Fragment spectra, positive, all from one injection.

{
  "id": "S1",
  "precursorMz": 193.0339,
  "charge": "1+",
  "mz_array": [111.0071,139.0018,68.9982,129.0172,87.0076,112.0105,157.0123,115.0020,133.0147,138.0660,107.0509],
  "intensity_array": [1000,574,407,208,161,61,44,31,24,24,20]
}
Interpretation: Level 2: Citric acid | C6H8O7 | [M+H]+ | O=C(O)CC(O)(CC(=O)O)C(=O)O Stereochemistry is not determined. Observed at 0.3 min.
Peak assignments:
- 87.0076 C3H3O3+
- 111.0071 C5H3O3+ (CH6O4 lost)
- 115.0020 C4H3O4+ (C2H6O3 lost)
- 129.0172 C5H5O4+ (CH2O2 + H2O lost)

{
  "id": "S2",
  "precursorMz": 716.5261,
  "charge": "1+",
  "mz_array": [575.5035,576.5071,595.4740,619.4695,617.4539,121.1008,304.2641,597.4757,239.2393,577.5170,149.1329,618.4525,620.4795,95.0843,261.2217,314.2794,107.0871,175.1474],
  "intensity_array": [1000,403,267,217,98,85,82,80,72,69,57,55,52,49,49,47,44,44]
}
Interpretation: PE 34:2, C39H74NO8P, [M+H]+; phosphatidylethanolamine by its class-specific fragments. Observed at 9.7 min.
Peak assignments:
- 121.1008 C9H13+
- 149.1329 C11H17+
- 175.1474 C13H19+
- 261.2217 C18H29O+
- 304.2641 C20H34NO+
- 575.5035 C37H67O4+
- 577.5170 C37H69O4+
- 595.4740 C35H66NO4P+•
- 617.4539 C34H66O7P+ (C5H9NO lost)
- 618.4525 C33H65NO7P+ (C6H10O lost)
- 619.4695 C34H68O7P+ (C5H7NO lost)
- 620.4795 C37H67NO4P+ (C2H8O4 lost)

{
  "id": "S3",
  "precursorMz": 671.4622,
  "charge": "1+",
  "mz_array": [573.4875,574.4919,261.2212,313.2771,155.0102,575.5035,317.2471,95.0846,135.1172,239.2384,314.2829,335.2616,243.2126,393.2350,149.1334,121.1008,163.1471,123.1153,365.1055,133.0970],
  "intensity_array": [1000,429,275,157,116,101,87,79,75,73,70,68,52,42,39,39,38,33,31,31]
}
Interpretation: C37H68O8P+; most likely C37H67O8P as [M+H]+. No structure assigned. Likely class: Glycerophospholipids. (p = 0.98). Observed at 10.1 min.
Peak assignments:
- 95.0846 C7H11+
- 135.1172 C10H15+
- 155.0102 C3H8O5P+
- 239.2384 C16H31O+
- 261.2212 C18H29O+
- 317.2471 C21H33O2+
- 573.4875 C37H65O4+ (H3PO4 lost)
- 575.5035 C37H67O4+ (HO4P lost)

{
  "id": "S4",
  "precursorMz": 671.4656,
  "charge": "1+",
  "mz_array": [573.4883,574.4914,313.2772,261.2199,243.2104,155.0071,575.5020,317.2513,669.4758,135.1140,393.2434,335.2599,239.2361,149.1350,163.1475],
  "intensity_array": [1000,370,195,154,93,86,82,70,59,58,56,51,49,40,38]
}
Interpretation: C37H68O8P+; most likely C37H67O8P as [M+H]+. No structure assigned. (p = 0.97). Observed at 10.6 min.
Peak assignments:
- 239.2361 C16H31O+
- 243.2104 C18H27+
- 261.2199 C18H29O+
- 335.2599 C21H35O3+
- 573.4883 C37H65O4+ (H3PO4 lost)
- 575.5020 C37H67O4+ (HO4P lost)

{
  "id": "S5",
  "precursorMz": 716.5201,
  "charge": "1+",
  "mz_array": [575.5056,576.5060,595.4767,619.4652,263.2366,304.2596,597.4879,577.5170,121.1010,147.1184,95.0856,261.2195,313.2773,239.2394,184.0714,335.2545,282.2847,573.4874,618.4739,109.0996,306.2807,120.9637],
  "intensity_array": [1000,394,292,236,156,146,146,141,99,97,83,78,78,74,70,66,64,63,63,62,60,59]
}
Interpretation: The ion is C39H75NO8P+. Likely class: Glycerophospholipids. (p = 0.99). Observed at 9.8 min.
Peak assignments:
- 95.0856 C7H11+
- 121.1010 C9H13+
- 263.2366 C18H31O+
- 306.2807 C20H36NO+
- 573.4874 C37H65O4+
- 575.5056 C37H67O4+
- 577.5170 C37H69O4+

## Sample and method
Source given for the study: food metagenome
Mass spectrometer: maXis
Run details: extract: ethanol-water (19:1); food category: food_source_NOS; material: food; setting: solid material, frozen; method: C18 reverse phase UHPLC, ESI positive, Bruker maXis impact HD
Project: GFOP - Food - Beverage - Data set 1
Keywords: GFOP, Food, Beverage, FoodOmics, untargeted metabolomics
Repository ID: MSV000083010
